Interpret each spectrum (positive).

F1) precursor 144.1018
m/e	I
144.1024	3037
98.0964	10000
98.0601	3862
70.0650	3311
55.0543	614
Composition C7H14NO2+; not identified further. Likely class: Carboxylic acids and derivatives. Estimated probability 1.00. tR 1129 s. CE 50.

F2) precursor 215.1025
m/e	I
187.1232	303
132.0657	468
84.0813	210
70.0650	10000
Composition C9H15N2O4+; not identified further. Likely class: Carboxylic acids and derivatives. Estimated probability 0.92. tR 1128 s. CE 50.

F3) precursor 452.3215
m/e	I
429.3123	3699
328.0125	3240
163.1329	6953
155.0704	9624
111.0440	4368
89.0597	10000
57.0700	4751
Bis[2-(2-butoxyethoxy)ethyl] hexandioate, CCCCOCCOCCOC(=O)CCCCC(=O)OCCOCCOCCCC or a close isomer (C22H42O8, [M+NH4]+). Estimated probability 0.91. tR 1128 s. CE 50.
Ranked candidates for C22H42O8 [M+NH4]+: Bis[2-(2-butoxyethoxy)ethyl] hexandioate, CCCCOCCOCCOC(=O)CCCCC(=O)OCCOCCOCCCC, p=0.45; not listed, p=0.55

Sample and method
Acquired on: Thermo Orbitrap Exploris 240
Run type: blank
Run details: material: Bacterial cells
Title: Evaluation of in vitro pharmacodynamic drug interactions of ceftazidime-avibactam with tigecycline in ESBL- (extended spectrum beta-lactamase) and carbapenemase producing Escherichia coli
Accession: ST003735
